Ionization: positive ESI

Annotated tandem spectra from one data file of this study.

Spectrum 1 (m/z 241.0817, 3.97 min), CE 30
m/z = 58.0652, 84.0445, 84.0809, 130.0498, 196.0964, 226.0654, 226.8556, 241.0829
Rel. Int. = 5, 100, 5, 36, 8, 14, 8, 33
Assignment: Composition C10H13N2O5+; not identified further. Likely class: Carboxylic acids and derivatives.
Candidates for C10H14N2O6 [M+H-H2O]+, with the chance of each: PyroGlu-Glu, O=C(O)CCC(NC(=O)C1CCC(=O)N1)C(=O)O: 0.21; O=C(O)CCC1N=C(O)C(CCC(=O)O)N=C1O: 0.04; NC(CCC(=O)O)C(=O)N1C(=O)CCC1C(=O)O (in silico): 0.03; not listed: 0.72
Peaks: 241.0829 precursor; 130.0498 C5H8NO3+; 84.0809 C5H10N+; 84.0445 C4H6NO+; 58.0652 C3H8N+

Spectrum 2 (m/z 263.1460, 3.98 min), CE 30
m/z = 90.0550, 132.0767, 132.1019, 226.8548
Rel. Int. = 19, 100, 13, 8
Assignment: Composition C8H19N6O4+; not identified further.
Peaks: 132.0767 C4H10N3O2+; 90.0550 C3H8NO2+

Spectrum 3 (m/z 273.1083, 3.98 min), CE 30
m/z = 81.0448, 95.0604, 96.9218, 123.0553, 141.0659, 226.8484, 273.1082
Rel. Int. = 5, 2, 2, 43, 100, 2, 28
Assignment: C11H17N2O6+; most likely C11H16N2O6 as [M+H]+. No structure assigned.
Candidates for C11H16N2O6 [M+H]+, with the chance of each: O=C(O)CCc1cn(C2OC(CO)C(O)C2O)cn1 (in silico): 0.18; not listed: 0.82
Peaks: 273.1082 precursor; 141.0659 C6H9N2O2+; 123.0553 C6H7N2O+; 81.0448 C4H5N2+

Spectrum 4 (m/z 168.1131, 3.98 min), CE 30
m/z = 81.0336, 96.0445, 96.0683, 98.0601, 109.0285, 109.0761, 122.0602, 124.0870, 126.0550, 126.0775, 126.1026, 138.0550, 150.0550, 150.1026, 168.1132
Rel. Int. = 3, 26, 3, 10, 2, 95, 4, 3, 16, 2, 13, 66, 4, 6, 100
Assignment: C8H14N3O+; most likely C8H13N3O as [M+H]+. No structure assigned.
Candidates for C8H13N3O [M+H]+, with the chance of each: CC(=O)N(C)CCc1c[nH]cn1 (in silico): 0.21; not listed: 0.79
Peaks: 168.1132 precursor; 150.1026 C8H12N3+; 126.1026 C6H12N3+; 122.0602 C7H8NO+; 109.0761 C6H9N2+; 98.0601 C5H8NO+; 96.0445 C5H6NO+

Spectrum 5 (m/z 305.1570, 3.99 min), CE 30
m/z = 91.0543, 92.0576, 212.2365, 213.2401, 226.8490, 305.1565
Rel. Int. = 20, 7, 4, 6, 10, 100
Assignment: Unassigned.

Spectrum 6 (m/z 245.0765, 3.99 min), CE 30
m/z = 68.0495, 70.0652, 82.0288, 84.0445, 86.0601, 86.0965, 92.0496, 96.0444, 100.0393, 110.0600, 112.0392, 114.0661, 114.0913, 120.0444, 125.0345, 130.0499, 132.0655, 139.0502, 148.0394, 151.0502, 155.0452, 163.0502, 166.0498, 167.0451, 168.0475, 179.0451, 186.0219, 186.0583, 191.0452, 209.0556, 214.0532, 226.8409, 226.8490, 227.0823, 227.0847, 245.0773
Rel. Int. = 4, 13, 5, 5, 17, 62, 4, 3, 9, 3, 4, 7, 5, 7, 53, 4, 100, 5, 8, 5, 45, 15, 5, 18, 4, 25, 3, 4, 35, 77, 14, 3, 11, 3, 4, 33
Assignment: Composition C9H13N2O6+; not identified further.
Peaks: 245.0773 precursor; 209.0556 C9H9N2O4+; 191.0452 C9H7N2O3+; 179.0451 C8H7N2O3+; 167.0451 C7H7N2O3+; 166.0498 C8H8NO3+; 163.0502 C8H7N2O2+; 155.0452 C6H7N2O3+; 151.0502 C7H7N2O2+; 148.0394 C8H6NO2+; 139.0502 C6H7N2O2+; 132.0655 C5H10NO3+; 125.0345 C5H5N2O2+; 120.0444 C7H6NO+; 114.0913 C6H12NO+; 100.0393 C4H6NO2+; 86.0601 C4H8NO+; 84.0445 C4H6NO+; 82.0288 C4H4NO+; 70.0652 C4H8N+; 68.0495 C4H6N+

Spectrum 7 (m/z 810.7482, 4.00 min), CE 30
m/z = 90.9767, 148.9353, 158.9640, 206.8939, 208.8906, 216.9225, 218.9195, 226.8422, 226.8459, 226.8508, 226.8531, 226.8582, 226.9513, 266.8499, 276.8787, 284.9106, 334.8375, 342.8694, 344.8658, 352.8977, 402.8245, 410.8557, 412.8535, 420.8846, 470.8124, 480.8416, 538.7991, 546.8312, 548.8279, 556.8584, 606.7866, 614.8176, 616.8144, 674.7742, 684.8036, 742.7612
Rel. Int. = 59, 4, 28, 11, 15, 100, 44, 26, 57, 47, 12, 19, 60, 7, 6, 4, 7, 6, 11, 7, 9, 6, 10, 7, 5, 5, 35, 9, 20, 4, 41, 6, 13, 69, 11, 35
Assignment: No annotation.

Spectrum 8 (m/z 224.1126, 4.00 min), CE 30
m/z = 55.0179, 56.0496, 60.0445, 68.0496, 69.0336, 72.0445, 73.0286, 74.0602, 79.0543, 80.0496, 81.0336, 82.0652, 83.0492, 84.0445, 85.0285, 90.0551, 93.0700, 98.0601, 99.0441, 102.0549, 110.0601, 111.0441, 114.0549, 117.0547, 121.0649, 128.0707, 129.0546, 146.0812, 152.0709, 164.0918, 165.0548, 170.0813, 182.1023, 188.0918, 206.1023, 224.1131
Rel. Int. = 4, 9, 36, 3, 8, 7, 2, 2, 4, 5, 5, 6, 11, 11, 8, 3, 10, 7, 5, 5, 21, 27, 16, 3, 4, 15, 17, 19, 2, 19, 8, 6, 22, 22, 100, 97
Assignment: C8H18NO6+; most likely C8H17NO6 as [M+H]+. No structure assigned.
Candidates for C8H17NO6 [M+H]+, with the chance of each: N-(1,3,4,5,6-pentahydroxyhexan-2-yl)acetamide, CC(=O)NC(CO)C(O)C(O)C(O)CO: 0.45; N-[(2S,3R,4R,5R)-2,3,4,5,6-pentahydroxyhexyl]acetamide, CC(=O)NCC(O)C(O)C(O)C(O)CO: 0.10; CC(=O)NC(CO)C(O)C(CO)OCO: 0.04; not listed: 0.41
Peaks: 224.1131 precursor; 206.1023 C8H16NO5+; 188.0918 C8H14NO4+; 182.1023 C6H16NO5+; 170.0813 C8H12NO3+; 164.0918 C6H14NO4+; 146.0812 C6H12NO3+; 129.0546 C6H9O3+; 128.0707 C6H10NO2+; 114.0549 C5H8NO2+; 111.0441 C6H7O2+; 110.0601 C6H8NO+; 102.0549 C4H8NO2+; 99.0441 C5H7O2+; 98.0601 C5H8NO+; 93.0700 C7H9+; 85.0285 C4H5O2+; 84.0445 C4H6NO+; 83.0492 C5H7O+; 82.0652 C5H8N+; 81.0336 C5H5O+; 80.0496 C5H6N+; 72.0445 C3H6NO+; 69.0336 C4H5O+; 60.0445 C2H6NO+; 56.0496 C3H6N+

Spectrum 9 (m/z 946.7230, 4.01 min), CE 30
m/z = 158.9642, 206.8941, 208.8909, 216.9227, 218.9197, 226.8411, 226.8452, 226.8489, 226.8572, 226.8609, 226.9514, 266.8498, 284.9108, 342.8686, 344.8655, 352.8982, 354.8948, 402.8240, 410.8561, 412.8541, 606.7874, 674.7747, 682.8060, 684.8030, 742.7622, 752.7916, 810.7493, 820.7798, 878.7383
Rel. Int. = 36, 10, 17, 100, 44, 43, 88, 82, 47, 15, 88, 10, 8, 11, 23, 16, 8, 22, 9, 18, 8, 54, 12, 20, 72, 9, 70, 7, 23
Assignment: Not annotated.

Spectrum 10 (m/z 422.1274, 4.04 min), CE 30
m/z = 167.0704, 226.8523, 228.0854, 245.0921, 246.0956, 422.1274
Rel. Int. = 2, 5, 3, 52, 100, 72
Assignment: No confident match or formula.

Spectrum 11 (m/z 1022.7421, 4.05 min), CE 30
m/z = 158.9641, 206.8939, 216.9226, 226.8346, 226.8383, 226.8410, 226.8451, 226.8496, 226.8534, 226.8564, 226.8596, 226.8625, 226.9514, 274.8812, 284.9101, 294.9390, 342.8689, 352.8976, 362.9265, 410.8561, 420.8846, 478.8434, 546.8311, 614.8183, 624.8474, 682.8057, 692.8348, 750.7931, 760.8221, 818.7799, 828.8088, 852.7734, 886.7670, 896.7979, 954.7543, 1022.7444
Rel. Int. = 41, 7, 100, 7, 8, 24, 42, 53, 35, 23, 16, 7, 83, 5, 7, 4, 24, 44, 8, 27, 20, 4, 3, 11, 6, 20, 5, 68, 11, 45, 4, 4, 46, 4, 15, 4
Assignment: Unassigned.

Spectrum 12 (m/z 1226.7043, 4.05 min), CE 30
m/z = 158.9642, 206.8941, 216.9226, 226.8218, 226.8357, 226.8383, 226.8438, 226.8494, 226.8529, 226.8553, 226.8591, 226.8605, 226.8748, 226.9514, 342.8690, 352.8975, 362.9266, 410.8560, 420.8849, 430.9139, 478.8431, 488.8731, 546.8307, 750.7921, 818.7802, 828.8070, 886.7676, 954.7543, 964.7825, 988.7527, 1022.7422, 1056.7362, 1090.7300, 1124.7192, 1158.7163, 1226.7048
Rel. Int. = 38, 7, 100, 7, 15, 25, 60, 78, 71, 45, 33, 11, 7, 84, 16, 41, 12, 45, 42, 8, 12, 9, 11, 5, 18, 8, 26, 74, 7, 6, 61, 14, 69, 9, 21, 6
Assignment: Not annotated.
